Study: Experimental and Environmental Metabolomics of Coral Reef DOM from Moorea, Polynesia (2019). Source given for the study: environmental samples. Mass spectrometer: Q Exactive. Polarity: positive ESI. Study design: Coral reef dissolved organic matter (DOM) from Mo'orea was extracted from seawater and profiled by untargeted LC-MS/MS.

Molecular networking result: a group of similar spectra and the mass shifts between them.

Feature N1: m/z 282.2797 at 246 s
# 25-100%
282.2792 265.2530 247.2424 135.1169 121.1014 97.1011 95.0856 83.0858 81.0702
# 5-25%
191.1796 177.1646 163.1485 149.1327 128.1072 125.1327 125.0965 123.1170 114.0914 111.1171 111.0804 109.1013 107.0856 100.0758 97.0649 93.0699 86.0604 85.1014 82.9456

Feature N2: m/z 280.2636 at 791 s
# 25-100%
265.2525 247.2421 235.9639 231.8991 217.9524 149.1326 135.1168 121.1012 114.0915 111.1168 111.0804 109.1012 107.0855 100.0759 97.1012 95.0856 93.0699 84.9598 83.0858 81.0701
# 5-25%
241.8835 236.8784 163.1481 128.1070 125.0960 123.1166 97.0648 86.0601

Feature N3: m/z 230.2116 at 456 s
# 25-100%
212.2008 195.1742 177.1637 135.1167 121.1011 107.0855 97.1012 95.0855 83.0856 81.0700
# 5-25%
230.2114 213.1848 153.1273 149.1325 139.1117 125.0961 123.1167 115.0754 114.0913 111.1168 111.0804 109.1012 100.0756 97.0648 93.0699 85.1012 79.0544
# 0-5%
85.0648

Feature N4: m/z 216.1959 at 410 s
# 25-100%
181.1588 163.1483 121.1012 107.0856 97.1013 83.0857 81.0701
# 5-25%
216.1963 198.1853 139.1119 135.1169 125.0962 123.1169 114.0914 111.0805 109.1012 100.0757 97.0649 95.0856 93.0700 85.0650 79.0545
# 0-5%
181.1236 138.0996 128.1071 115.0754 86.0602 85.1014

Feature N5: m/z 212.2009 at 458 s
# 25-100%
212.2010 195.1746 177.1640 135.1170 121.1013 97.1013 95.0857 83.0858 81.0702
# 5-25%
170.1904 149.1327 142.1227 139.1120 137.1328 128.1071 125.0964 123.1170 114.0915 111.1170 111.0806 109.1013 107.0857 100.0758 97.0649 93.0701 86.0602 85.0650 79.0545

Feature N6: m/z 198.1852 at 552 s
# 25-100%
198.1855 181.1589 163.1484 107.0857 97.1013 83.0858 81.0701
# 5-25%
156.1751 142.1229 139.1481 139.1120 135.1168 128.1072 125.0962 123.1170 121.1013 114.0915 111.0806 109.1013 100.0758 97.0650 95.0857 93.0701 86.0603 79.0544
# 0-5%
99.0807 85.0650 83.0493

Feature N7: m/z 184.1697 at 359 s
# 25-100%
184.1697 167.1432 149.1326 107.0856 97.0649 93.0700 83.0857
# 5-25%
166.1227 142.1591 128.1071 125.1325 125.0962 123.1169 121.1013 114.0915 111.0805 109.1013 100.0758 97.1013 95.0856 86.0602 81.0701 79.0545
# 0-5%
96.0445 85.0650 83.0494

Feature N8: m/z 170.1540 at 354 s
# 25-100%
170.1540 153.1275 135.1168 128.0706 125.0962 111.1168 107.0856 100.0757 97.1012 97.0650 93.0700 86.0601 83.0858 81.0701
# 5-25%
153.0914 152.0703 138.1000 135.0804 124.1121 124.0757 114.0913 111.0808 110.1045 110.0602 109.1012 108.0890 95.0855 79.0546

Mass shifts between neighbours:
N5 to N1: +70.0788, +C5H10
N2 to N1: +2.0161, +H2
N5 to N3: +18.0106, +H2O
N6 to N5: +14.0157, +CH2
N7 to N5: +28.0313, +C2H4
N8 to N5: +42.0470, +C3H6
N4 to N3: +14.0156, +CH2

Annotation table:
N1: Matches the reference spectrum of FA 18:1 amide: C18H35NO, ion [M+H]+.
N5: The ion is C13H26NO+.
N2: The ion is C18H34NO+.
N3: The ion is C13H28NO2+. Likely class: Fatty Acyls.
N6: The ion is C12H24NO+.
N7: Assigned ions: 167.1432 C11H19O+, 149.1326 C11H17+, 107.0856 C8H11+, 83.0857 C6H11+. The ion is C11H22NO+. (p = 1.00)
N8: Fragments: 153.1275 C10H17O+, 135.1168 C10H15+, 107.0856 C8H11+, 93.0700 C7H9+. The ion is C10H20NO+. (p = 1.00)
N4: The ion is C12H26NO2+.
